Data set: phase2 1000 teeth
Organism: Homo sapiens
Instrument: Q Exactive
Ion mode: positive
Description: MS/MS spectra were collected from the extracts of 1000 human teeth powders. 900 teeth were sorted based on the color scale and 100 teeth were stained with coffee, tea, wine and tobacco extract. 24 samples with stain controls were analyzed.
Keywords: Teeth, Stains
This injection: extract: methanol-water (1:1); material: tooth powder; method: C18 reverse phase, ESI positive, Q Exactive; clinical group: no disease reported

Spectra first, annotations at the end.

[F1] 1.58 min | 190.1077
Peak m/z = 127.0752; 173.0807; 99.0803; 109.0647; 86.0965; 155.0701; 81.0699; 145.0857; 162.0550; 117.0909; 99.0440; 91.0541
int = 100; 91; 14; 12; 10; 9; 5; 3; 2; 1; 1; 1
assignment = C7H11O2+ loss of CH5NO2; C8H13O4+ loss of NH3; C6H11O+ loss of C2H5NO3; C7H9O+ loss of CH7NO3; -; C8H11O3+ loss of H2O + NH3; C6H9+; -; -; -; -; -
[F2] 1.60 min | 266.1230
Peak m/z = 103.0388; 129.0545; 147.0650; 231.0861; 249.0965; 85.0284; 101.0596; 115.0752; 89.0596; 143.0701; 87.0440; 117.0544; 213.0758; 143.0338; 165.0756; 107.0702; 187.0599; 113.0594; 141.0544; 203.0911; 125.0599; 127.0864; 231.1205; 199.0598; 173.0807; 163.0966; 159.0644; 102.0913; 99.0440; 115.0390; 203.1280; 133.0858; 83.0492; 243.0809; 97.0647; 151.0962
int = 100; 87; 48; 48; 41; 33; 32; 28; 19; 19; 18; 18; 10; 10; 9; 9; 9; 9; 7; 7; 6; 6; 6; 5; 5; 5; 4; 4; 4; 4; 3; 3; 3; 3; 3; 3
assignment = C4H7O3+; C6H9O3+; C6H11O4+; C10H15O6+ loss of H2O + NH3; C10H17O7+ loss of NH3; C4H5O2+; C5H9O2+; C6H11O2+; C4H9O2+; C7H11O3+; C4H7O2+; C5H9O3+; C10H13O5+ loss of 2 H2O + NH3; C6H7O4+; C6H13O5+; C4H11O3+; C8H11O5+ loss of C2H9NO2; C6H9O2+; C7H9O3+; C9H15O5+ loss of CH5NO2; C7H9O2+; -; -; C9H11O5+ loss of CH9NO2; C8H13O4+ loss of C2H7NO3; C7H15O4+; C7H11O4+; -; C5H7O2+; -; -; -; -; -; -; -
[F3] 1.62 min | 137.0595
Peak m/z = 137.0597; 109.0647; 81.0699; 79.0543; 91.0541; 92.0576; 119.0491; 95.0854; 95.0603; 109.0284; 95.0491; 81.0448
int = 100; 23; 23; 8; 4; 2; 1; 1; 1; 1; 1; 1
assignment = C8H9O2+ precursor; C7H9O+ loss of CO; C6H9+ loss of C2O2; C6H7+ loss of C2H2O2; C7H7+ loss of CH2O2; -; C8H7O+ loss of H2O; -; -; -; -; -
[F4] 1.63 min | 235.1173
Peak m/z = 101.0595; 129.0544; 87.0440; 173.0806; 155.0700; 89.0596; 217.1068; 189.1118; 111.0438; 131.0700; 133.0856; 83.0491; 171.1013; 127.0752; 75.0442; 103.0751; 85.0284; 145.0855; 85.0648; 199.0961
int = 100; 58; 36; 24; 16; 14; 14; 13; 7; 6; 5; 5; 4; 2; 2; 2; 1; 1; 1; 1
assignment = C5H9O2+; C6H9O3+; C4H7O2+; C8H13O4+ loss of C2H6O2; C8H11O3+ loss of C2H8O3; C4H9O2+; C10H17O5+ loss of H2O; C9H17O4+ loss of CH2O2; C6H7O2+; C6H11O3+; C6H13O3+; C5H7O+; C9H15O3+ loss of CH2O2 + H2O; -; -; -; -; -; -; -
[F5] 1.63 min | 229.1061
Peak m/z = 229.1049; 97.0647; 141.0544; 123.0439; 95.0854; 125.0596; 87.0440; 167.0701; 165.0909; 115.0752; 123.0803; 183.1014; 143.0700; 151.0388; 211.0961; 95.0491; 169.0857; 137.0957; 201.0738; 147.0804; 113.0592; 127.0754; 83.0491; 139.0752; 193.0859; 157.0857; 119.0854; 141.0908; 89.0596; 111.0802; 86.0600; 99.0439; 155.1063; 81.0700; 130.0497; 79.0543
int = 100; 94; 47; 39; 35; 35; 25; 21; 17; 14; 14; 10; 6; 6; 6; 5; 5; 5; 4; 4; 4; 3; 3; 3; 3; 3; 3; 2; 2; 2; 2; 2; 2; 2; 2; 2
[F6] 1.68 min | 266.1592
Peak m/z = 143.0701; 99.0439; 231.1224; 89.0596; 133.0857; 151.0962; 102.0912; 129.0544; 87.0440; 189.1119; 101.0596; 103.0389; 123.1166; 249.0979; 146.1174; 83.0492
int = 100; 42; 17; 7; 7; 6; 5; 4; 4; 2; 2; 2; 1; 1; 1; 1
assignment = C7H11O3+; C5H7O2+; C11H19O5+ loss of H2O + NH3; C4H9O2+; C6H13O3+; C6H15O4+; -; -; -; -; -; -; -; -; -; -
[F7] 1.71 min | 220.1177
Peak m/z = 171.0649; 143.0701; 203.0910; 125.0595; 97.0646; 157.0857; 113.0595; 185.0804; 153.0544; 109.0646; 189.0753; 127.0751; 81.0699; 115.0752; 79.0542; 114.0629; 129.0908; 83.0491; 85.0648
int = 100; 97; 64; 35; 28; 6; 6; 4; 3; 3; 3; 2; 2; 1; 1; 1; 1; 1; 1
assignment = C8H11O4+ loss of CH7NO; C7H11O3+ loss of C2H7NO2; C9H15O5+ loss of NH3; C7H9O2+ loss of C2H9NO3; C6H9O+; C8H13O3+ loss of CH5NO2; C6H9O2+; -; -; -; -; -; -; -; -; -; -; -; -
[F8] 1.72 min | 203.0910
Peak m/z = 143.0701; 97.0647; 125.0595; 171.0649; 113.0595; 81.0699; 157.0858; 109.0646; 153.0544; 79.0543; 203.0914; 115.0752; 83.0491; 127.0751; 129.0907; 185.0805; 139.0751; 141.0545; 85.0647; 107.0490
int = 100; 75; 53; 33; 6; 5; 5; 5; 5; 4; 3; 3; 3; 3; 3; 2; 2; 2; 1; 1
assignment = C7H11O3+ loss of C2H4O2; C6H9O+; C7H9O2+ loss of C2H6O3; C8H11O4+ loss of CH4O; C6H9O2+ loss of C3H6O3; C6H9+; C8H13O3+ loss of CH2O2; C7H9O+ loss of C2H6O4; C8H9O3+ loss of CH6O2; C6H7+; C9H15O5+ precursor; -; -; -; -; -; -; -; -; -
[F9] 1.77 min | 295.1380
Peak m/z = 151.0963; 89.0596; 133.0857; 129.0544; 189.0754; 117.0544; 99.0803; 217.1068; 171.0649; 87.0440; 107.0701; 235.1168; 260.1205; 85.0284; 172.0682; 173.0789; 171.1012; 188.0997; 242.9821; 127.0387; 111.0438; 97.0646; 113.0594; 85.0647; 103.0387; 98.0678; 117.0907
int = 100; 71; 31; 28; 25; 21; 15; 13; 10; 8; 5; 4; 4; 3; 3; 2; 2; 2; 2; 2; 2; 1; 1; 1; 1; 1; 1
assignment = C6H15O4+; C4H9O2+; C6H13O3+; C6H9O3+; C8H13O5+; C5H9O3+; C6H11O+; C10H17O5+ loss of C2H6O3; -; C4H7O2+; C4H11O3+; -; -; -; -; -; -; -; -; -; -; -; -; -; -; -; -
[F10] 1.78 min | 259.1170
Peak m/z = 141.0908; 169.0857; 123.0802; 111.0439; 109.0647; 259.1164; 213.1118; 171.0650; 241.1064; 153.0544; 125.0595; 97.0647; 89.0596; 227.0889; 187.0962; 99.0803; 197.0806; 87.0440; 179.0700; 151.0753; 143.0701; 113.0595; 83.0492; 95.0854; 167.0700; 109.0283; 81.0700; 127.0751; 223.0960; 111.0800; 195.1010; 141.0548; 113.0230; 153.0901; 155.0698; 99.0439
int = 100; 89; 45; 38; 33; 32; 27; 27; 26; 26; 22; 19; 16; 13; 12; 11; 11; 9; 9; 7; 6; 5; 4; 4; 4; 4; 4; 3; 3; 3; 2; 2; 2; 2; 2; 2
assignment = C8H13O2+; C9H13O3+ loss of C3H6O3; C8H11O+; C6H7O2+; C7H9O+; C12H19O6+ precursor; C11H17O4+ loss of CH2O2; C8H11O4+ loss of C4H8O2; C12H17O5+ loss of H2O; C8H9O3+; C7H9O2+; C6H9O+; C4H9O2+; -; C9H15O4+ loss of C3H4O2; C6H11O+; C10H13O4+ loss of C2H6O2; C4H7O2+; C10H11O3+ loss of C2H8O3; C9H11O2+; C7H11O3+; C6H9O2+; C5H7O+; C7H11+; C9H11O3+ loss of C3H8O3; -; -; -; -; -; -; -; -; -; -; -
[F11] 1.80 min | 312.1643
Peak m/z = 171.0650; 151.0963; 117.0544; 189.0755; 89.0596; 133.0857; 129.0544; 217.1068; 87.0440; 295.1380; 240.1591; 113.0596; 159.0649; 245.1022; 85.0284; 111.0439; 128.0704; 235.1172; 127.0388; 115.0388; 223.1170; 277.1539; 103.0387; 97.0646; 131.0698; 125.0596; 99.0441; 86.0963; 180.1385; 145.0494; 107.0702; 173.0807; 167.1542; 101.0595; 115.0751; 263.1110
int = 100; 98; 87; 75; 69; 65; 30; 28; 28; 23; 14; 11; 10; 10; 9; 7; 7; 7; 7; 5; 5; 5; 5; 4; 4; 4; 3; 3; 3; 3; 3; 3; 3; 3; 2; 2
assignment = C8H11O4+; C6H15O4+; C5H9O3+; -; C4H9O2+; C6H13O3+; C6H9O3+; C10H17O5+ loss of C2H9NO3; C4H7O2+; C12H23O8+ loss of NH3; -; C6H9O2+; C7H11O4+; C11H17O6+ loss of CH9NO2; C4H5O2+; C6H7O2+; -; C10H19O6+ loss of C2H7NO2; C6H7O3+; C5H7O3+; C9H19O6+ loss of C3H7NO2; -; C4H7O3+; C6H9O+; C6H11O3+; -; -; -; -; -; -; -; -; -; -; -
[F12] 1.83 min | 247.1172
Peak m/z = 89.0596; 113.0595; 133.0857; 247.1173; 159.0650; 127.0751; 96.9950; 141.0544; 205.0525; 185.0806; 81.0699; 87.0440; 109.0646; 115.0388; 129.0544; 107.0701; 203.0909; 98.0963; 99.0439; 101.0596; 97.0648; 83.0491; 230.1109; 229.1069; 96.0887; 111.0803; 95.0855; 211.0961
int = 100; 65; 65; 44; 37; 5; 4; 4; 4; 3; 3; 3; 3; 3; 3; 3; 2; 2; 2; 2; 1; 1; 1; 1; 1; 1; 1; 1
assignment = C4H9O2+; C6H9O2+; C6H13O3+; C11H19O6+ precursor; C7H11O4+ loss of C4H8O2; C7H11O2+; -; C7H9O3+; -; -; -; -; -; -; -; -; -; -; -; -; -; -; -; -; -; -; -; -

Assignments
F1 (190.1077): Ion C8H16NO4+, likely [M+NH4]+ of C8H12O4; structure open.
F2 (266.1230): Ion formula C10H20NO7+; adduct and structure open.
F3 (137.0595): Ion formula C8H9O2+; adduct and structure open.
F4 (235.1173): Ion formula C10H19O6+; adduct and structure open.
F5 (229.1061): No confident match or formula.
F6 (266.1592): Ion formula C11H24NO6+; adduct and structure open.
F7 (220.1177): Ion C9H18NO5+, likely [M+NH4]+ of C9H14O5; structure open.
F8 (203.0910): Ion formula C9H15O5+; adduct and structure open.
F9 (295.1380): Ion C12H23O8+, likely [M+H]+ of C12H22O8; structure open.
F10 (259.1170): Ion formula C12H19O6+; adduct and structure open.
F11 (312.1643): Ion C12H26NO8+, likely [M+NH4]+ of C12H22O8; structure open.
F12 (247.1172): Best ion formula, uncertain: C11H19O6+.
